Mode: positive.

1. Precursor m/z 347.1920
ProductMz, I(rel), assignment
60.045, 20, C2H6NO+
70.065, 24, C4H8N+
72.081, 100, C4H10N+
74.060, 17, C3H8NO+
84.081, 26, C5H10N+
86.096, 80, C5H12N+
129.102, 44, C6H13N2O+
130.050, 35, C5H8NO3+
143.118, 38, C7H15N2O+
147.077, 53, C5H11N2O3+
159.027, 18, C4H5N3O4+•
159.113, 20, C7H15N2O2+
171.149, 19, C9H19N2O+
173.129, 39, C8H17N2O2+
177.087, 37, C6H13N2O4+
201.124, 20, C9H17N2O3+
215.139, 26, C10H19N2O3+
218.150, 20, C9H20N3O3+
Call: Likely formula C14H26N4O6 ([M+H]+, ion C14H27N4O6+). Eluted at 0.4 min.

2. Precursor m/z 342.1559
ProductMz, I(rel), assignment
70.065, 18, C4H8N+
72.081, 5, C4H10N+
86.096, 9, C5H12N+
87.055, 3, 
110.071, 100, C5H8N3+
111.075, 6, 
116.071, 13, C5H10NO2+
133.061, 10, C4H9N2O3+
141.102, 7, C7H13N2O+
156.077, 10, C6H10N3O2+
188.071, 4, C11H10NO2+
211.108, 16, C10H15N2O3+
215.139, 7, 
230.113, 3, 
324.145, 10, C17H18N5O2+ loss of H2O
342.155, 14, precursor
Call: Composition C17H20N5O3+; not identified further. Class: Carboxylic acids and derivatives. Eluted at 0.7 min.

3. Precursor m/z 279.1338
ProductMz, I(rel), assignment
56.050, 4, C3H6N+
70.065, 100, C4H8N+
72.081, 6, C4H10N+
84.044, 9, C4H6NO+
86.096, 4, C5H12N+
104.053, 11, 
104.107, 11, C5H14NO+
120.081, 38, C8H10N+
129.102, 4, C6H13N2O+
130.050, 4, 
132.066, 11, C5H10NO3+
132.081, 5, C9H10N+
133.032, 9, 
150.058, 18, 
221.018, 13, 
234.112, 14, C13H16NO3+ loss of CH3NO
262.107, 12, C14H16NO4+ loss of NH3
279.134, 19, precursor
Call: Composition C14H19N2O4+; not identified further. Class: Carboxylic acids and derivatives. Eluted at 0.5 min.

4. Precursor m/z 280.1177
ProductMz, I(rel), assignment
70.065, 33, C4H8N+
86.096, 21, C5H12N+
91.054, 24, C7H7+
104.107, 20, 
120.081, 100, C8H10N+
123.079, 14, 
130.065, 18, C9H8N+
131.058, 25, 
132.066, 38, C5H10NO3+
132.081, 17, C9H10N+
150.077, 21, 
156.081, 15, C11H10N+
198.091, 19, C13H12NO+ loss of CH6O4
216.102, 20, C13H14NO2+ loss of CH2O2 + H2O
221.018, 32, 
234.112, 84, C13H16NO3+ loss of CH2O2
262.107, 76, C14H16NO4+ loss of H2O
280.117, 47, precursor
Call: Composition C14H18NO5+; not identified further. Eluted at 0.6 min.

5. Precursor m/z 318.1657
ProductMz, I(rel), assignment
72.081, 22, C4H10N+
84.044, 5, C4H6NO+
86.096, 100, C5H12N+
87.100, 6, 
116.071, 10, C5H10NO2+
120.157, 4, 
130.050, 19, C5H8NO3+
132.102, 11, C6H14NO2+
141.066, 11, C6H9N2O2+
147.077, 11, C5H11N2O3+
159.077, 6, C6H11N2O3+
160.835, 6, 
161.092, 9, C6H13N2O3+
189.087, 9, C7H13N2O4+
189.123, 19, C8H17N2O3+
232.831, 5, 
243.134, 8, C11H19N2O4+ loss of C2H5NO2
303.032, 5, 
Call: Likely formula C13H23N3O6 ([M+H]+, ion C13H24N3O6+). Eluted at 0.7 min.

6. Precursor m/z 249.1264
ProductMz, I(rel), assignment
55.055, 4, C4H7+
72.081, 100, C4H10N+ valine immonium
73.084, 4, 
104.053, 4, C4H10NS+
133.032, 4, C5H9O2S+ (piece *C(CCSC)C(=O)O)
137.046, 4, 
150.058, 24, C5H12NO2S+ (piece *NC(CCSC)C(=O)O)
204.033, 4, 
222.044, 14, 
249.126, 5, precursor
Call: [M+H]+ of C10H20N2O3S; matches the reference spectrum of CSCCC(NC(=O)C(N)C(C)C)C(=O)O. Eluted at 0.6 min.

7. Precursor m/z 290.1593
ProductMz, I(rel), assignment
60.081, 24, C3H10N+
85.028, 84, C4H5O2+
86.096, 17, C5H12N+
101.060, 14, C5H9O2+
111.044, 48, C6H7O2+
122.027, 4, 
125.060, 5, C7H9O2+
129.055, 28, C6H9O3+
143.118, 22, 
144.102, 5, C7H14NO2+
147.065, 6, C6H11O4+
153.055, 10, C8H9O3+
159.028, 12, 
173.128, 10, 
181.097, 8, 
213.076, 24, C10H13O5+ loss of C3H11NO
231.086, 17, C10H15O6+ loss of C3H9N
290.159, 100, precursor
Call: Lipid: CAR 6:1;O2 (C13H23NO6, [M+H]+). Eluted at 0.6 min.

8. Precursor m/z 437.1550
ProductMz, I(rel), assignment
70.065, 24, C4H8N+
85.028, 6, C4H5O2+
107.049, 5, C7H7O+
113.023, 5, C5H5O3+
120.081, 17, C8H10N+
136.076, 24, C8H10NO+
145.030, 5, 
149.024, 6, C8H5O3+
155.082, 5, C7H11N2O2+
159.076, 6, C6H11N2O3+
218.898, 5, 
232.973, 5, 
261.123, 100, C14H17N2O3+
262.126, 15, 
273.125, 5, 
380.309, 5, 
390.215, 5, 
396.276, 6, 
Call: Likely formula C20H24N2O9 ([M+H]+, ion C20H25N2O9+). Eluted at 0.7 min.
Chance of each structure for C20H24N2O9 [M+H]+: O=C(O)C1OC(Oc2ccc(CC3NC(=O)C4CCCN4C3=O)cc2)C(O)C(O)C1O (in silico) 0.22; not listed 0.78

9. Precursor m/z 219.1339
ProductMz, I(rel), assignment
60.045, 46, C2H6NO+
69.070, 3, 
72.045, 10, C3H6NO+
85.065, 8, C5H9O+
86.096, 30, C5H12N+
90.055, 100, C3H8NO2+
95.049, 3, 
98.024, 9, C4H4NO2+
103.075, 7, C5H11O2+
116.034, 15, C4H6NO3+
124.076, 12, C7H10NO+ loss of C2H9NO3
132.102, 38, C6H14NO2+ loss of C3H5NO2
142.086, 6, C7H12NO2+ loss of C2H7NO2
173.128, 23, C8H17N2O2+ loss of CH2O2
184.097, 24, C9H14NO3+ loss of H2O + NH3
201.123, 3, 
202.108, 33, C9H16NO4+ loss of NH3
219.134, 8, precursor
Call: Likely formula C9H18N2O4 ([M+H]+, ion C9H19N2O4+). Eluted at 0.6 min.
Chance of each structure for C9H18N2O4 [M+H]+: Pantothenamide, CC(C)(CO)C(O)C(=O)NCCC(N)=O 0.47; CC(C)(CN)C(O)C(=O)NCCC(=O)O 0.04; not listed 0.49

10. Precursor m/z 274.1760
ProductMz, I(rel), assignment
66.889, 5, 
72.081, 40, C4H10N+
86.096, 8, C5H12N+
90.929, 7, 
90.977, 8, 
118.086, 7, C5H12NO2+
129.102, 100, C6H13N2O+
157.097, 30, C7H13N2O2+
186.922, 6, 
232.923, 11, 
Call: Likely formula C12H23N3O4 ([M+H]+, ion C12H24N3O4+). Eluted at 0.8 min.
Chance of each structure for C12H23N3O4 [M+H]+: Gly-Val-Val, CC(C)C(NC(=O)C(NC(=O)CN)C(C)C)C(=O)O 0.45; Val-Gly-Val, CC(C)C(N)C(=O)NCC(=O)NC(C(=O)O)C(C)C 0.05; not listed 0.50

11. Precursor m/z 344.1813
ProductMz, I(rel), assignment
70.065, 29, C4H8N+
72.081, 78, C4H10N+
84.081, 6, C5H10N+
86.096, 13, C5H12N+
102.055, 9, C4H8NO2+
116.071, 100, C5H10NO2+
117.074, 7, 
129.102, 7, C6H13N2O+
143.081, 7, C6H11N2O2+
161.092, 6, C6H13N2O3+
185.092, 15, C8H13N2O3+
185.165, 7, C10H21N2O+
187.107, 7, C8H15N2O3+
201.123, 41, C9H17N2O3+
202.127, 7, 
210.050, 7, 
227.102, 9, C10H15N2O4+
229.118, 37, C10H17N2O4+
Call: Likely formula C15H25N3O6 ([M+H]+, ion C15H26N3O6+). Eluted at 0.5 min.
Chance of each structure for C15H25N3O6 [M+H]+: Glu-Val-Pro, CC(C)C(NC(=O)C(N)CCC(=O)O)C(=O)N1CCCC1C(=O)O 0.08; Val-Glu-Pro, CC(C)C(N)C(=O)NC(CCC(=O)O)C(=O)N1CCCC1C(=O)O 0.07; not listed 0.85

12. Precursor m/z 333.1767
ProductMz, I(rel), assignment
60.045, 23, C2H6NO+
84.081, 9, C5H10N+
85.028, 24, C4H5O2+
86.096, 100, C5H12N+
117.066, 27, C4H9N2O2+
130.050, 9, C5H8NO3+
130.065, 13, C9H8N+
132.102, 64, C6H14NO2+
137.060, 9, C8H9O2+
143.118, 48, C7H15N2O+
145.061, 52, C5H9N2O3+
157.061, 29, C6H9N2O3+
159.092, 21, C10H11N2+
170.060, 16, C11H8NO+
175.071, 9, C6H11N2O4+
189.123, 65, C8H17N2O3+
202.083, 29, C7H12N3O4+
203.067, 13, C7H11N2O5+
Call: Likely formula C13H24N4O6 ([M+H]+, ion C13H25N4O6+). Eluted at 0.7 min.
Chance of each structure for C13H24N4O6 [M+H]+: Gly-Ser-Gly-Leu, CC(C)CC(NC(=O)CNC(=O)C(CO)NC(=O)CN)C(=O)O 0.11; CC(C)CC(NC(=O)CNC(=O)CNC(=O)C(N)CO)C(=O)O (in silico) 0.11; CCC(C)C(NC(=O)CNC(=O)CNC(=O)C(N)CO)C(=O)O (in silico) 0.06; not listed 0.72

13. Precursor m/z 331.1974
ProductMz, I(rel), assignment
70.065, 10, C4H8N+
72.081, 62, C4H10N+
84.044, 10, C4H6NO+
84.081, 20, C5H10N+
85.028, 18, C4H5O2+
86.096, 55, C5H12N+
116.071, 20, C5H10NO2+
129.102, 47, C6H13N2O+
130.050, 23, C5H8NO3+
143.118, 100, C7H15N2O+
147.076, 29, C5H11N2O3+
149.060, 13, C9H9O2+
157.133, 18, C8H17N2O+
161.092, 54, C6H13N2O3+
171.065, 9, C8H11O4+
171.113, 43, C8H15N2O2+
173.128, 9, C8H17N2O2+
242.150, 8, C11H20N3O3+ loss of C3H7NO2
Call: Likely formula C14H26N4O5 ([M+H]+, ion C14H27N4O5+). Eluted at 0.4 min.
Chance of each structure for C14H26N4O5 [M+H]+: Ala-Leu-Gln, CC(C)CC(NC(=O)C(C)N)C(=O)NC(CCC(N)=O)C(=O)O 0.10; Ile-Ala-Gln, CCC(C)C(N)C(=O)NC(C)C(=O)NC(CCC(N)=O)C(=O)O 0.06; Leu-Ala-Gln, CC(C)CC(N)C(=O)NC(C)C(=O)NC(CCC(N)=O)C(=O)O 0.05; Ala-Ile-Gln, CCC(C)C(NC(=O)C(C)N)C(=O)NC(CCC(N)=O)C(=O)O 0.05; not listed 0.74

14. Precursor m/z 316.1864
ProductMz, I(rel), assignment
70.065, 65, C4H8N+
72.081, 17, C4H10N+
84.081, 8, C5H10N+
86.096, 100, C5H12N+
116.071, 10, C5H10NO2+
130.050, 12, C5H8NO3+
141.102, 9, C7H13N2O+
143.118, 37, C7H15N2O+
148.061, 23, C5H10NO4+
171.113, 20, C8H15N2O2+
183.113, 8, C9H15N2O2+
185.165, 11, C10H21N2O+
197.129, 13, C10H17N2O2+
199.108, 9, C9H15N2O3+
203.103, 11, C8H15N2O4+
215.139, 44, C10H19N2O3+
247.111, 10, 
316.186, 13, precursor
Call: Likely formula C14H25N3O5 ([M+H]+, ion C14H26N3O5+). Eluted at 0.5 min.

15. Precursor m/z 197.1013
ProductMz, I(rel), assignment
62.060, 42, C2H8NO+
80.948, 8, 
83.022, 4, 
85.029, 7, C4H5O2+
95.060, 10, C5H7N2+
110.071, 11, C5H8N3+ loss of CH6NNaO2
126.022, 6, 
137.046, 53, 
137.069, 37, C5H10N2NaO+ loss of CH4N2O
138.053, 49, C5H9NNaO2+ loss of CH5N3
153.139, 10, 
154.134, 6, 
156.077, 7, C6H10N3O2+ loss of H4NNa
162.064, 20, 
179.090, 100, C6H12N4NaO+ loss of H2O
180.074, 36, C6H11N3NaO2+ loss of NH3
180.094, 5, 
197.101, 21, precursor
Call: Likely formula C6H14N4O2 ([M+Na]+, ion C6H14N4NaO2+). Eluted at 0.3 min.
Chance of each structure for C6H14N4O2 [M+Na]+: Arginine, NC(N)=NCCCC(N)C(=O)O 0.23; not listed 0.77

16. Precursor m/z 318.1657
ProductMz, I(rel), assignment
70.065, 12, C4H8N+
72.081, 100, C4H10N+
84.081, 36, C5H10N+
86.096, 96, C5H12N+
102.055, 15, C4H8NO2+
110.071, 11, C5H8N3+
129.102, 24, C6H13N2O+
130.050, 9, C5H8NO3+
137.046, 20, 
143.118, 21, C7H15N2O+
147.076, 17, C5H11N2O3+
157.133, 12, C8H17N2O+
187.071, 26, C7H11N2O4+
201.087, 15, C8H13N2O4+
201.123, 32, C9H17N2O3+
215.139, 27, C10H19N2O3+
229.118, 24, C10H17N2O4+ loss of C3H7NO2
243.134, 21, C11H19N2O4+ loss of C2H5NO2
Call: Likely formula C13H23N3O6 ([M+H]+, ion C13H24N3O6+). Eluted at 0.4 min.

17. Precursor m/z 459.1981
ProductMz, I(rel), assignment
70.065, 36, C4H8N+
72.081, 26, C4H10N+
84.081, 33, C5H10N+
86.096, 35, C5H12N+
91.891, 10, 
104.053, 9, 
110.071, 10, C5H8N3+
116.071, 10, C5H10NO2+
129.102, 100, C6H13N2O+
130.087, 12, C6H12NO2+
137.046, 9, C5H5N4O+
143.118, 12, C7H15N2O+
147.076, 9, C5H11N2O3+
151.062, 51, C6H7N4O+
173.129, 17, C8H17N2O2+
215.139, 9, C10H19N2O3+
244.129, 9, C10H18N3O4+
258.108, 9, C10H16N3O5+
Call: Ion C21H27N6O6+; neutral C21H26N6O6, RDBE 12; structure open. Eluted at 0.5 min.

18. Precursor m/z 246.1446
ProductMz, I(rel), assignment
69.070, 22, C5H9+
86.096, 82, C5H12N+
87.055, 61, C3H7N2O+
88.039, 27, C3H6NO2+
98.024, 14, C4H4NO2+
110.024, 28, C5H4NO2+
114.091, 19, C6H12NO+
116.071, 19, C5H10NO2+
132.102, 46, C6H14NO2+
141.102, 84, C7H13N2O+
166.086, 100, C9H12NO2+ loss of CH8N2O2
167.090, 13, 
183.113, 20, C9H15N2O2+ loss of CH5NO2
187.108, 61, C8H15N2O3+ loss of C2H5NO
200.139, 25, C9H18N3O2+ loss of CH2O2
201.124, 36, C9H17N2O3+ loss of CH3NO
212.092, 81, 
229.118, 47, C10H17N2O4+ loss of NH3
Call: Likely formula C10H19N3O4 ([M+H]+, ion C10H20N3O4+). Class: Carboxylic acids and derivatives. Eluted at 0.6 min.
Chance of each structure for C10H19N3O4 [M+H]+: Asparaginyl-Isoleucine, CCC(C)C(NC(=O)C(N)CC(N)=O)C(=O)O 0.18; Asn-Leu, CC(C)CC(NC(=O)C(N)CC(N)=O)C(=O)O 0.04; not listed 0.78

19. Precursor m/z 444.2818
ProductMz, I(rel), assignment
70.065, 35, C4H8N+
72.081, 41, C4H10N+
84.081, 37, C5H10N+
86.096, 11, C5H12N+
116.071, 6, C5H10NO2+
129.102, 100, C6H13N2O+
130.106, 5, 
147.076, 6, C5H11N2O3+
147.113, 11, C6H15N2O2+
171.149, 12, C9H19N2O+
173.128, 13, C8H17N2O2+
199.144, 11, C10H19N2O2+
201.123, 5, C9H17N2O3+
217.118, 30, C9H17N2O4+
244.129, 9, C10H18N3O4+
244.166, 9, C11H22N3O3+
246.181, 10, C11H24N3O3+
444.281, 10, precursor
Call: Likely formula C20H37N5O6 ([M+H]+, ion C20H38N5O6+). Eluted at 0.4 min.

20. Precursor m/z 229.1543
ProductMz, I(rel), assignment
58.065, 1, C3H8N+
60.045, 1, C2H6NO+
60.081, 4, C3H10N+
70.065, 12, C4H8N+
72.081, 2, C4H10N+
84.044, 1, C4H6NO+
86.096, 3, C5H12N+
116.070, 1, C5H10NO2+
124.076, 2, C7H10NO+
127.032, 1, 
129.102, 1, C6H13N2O+
132.066, 1, C5H10NO3+ loss of C6H11N
141.000, 1, 
142.086, 13, C7H12NO2+ loss of C4H9NO
143.089, 1, 
170.081, 1, C8H12NO3+ loss of C3H9N
183.113, 1, C9H15N2O2+ loss of C2H6O
229.154, 100, precursor
Call: Composition C11H21N2O3+; not identified further. Eluted at 0.4 min.
Chance of each structure for C11H20N2O3 [M]+: Tmap, CC(C(=O)N1CCCC1C(=O)[O-])[N+](C)(C)C 0.30; not listed 0.70

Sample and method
Organism: Mus sp.
Instrument: Q Exactive
Preparation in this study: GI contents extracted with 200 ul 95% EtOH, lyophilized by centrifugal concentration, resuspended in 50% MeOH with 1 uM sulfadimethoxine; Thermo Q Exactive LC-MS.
This injection: material: small intestine lumen contents
Project: Mice GI lumen contents
Accession: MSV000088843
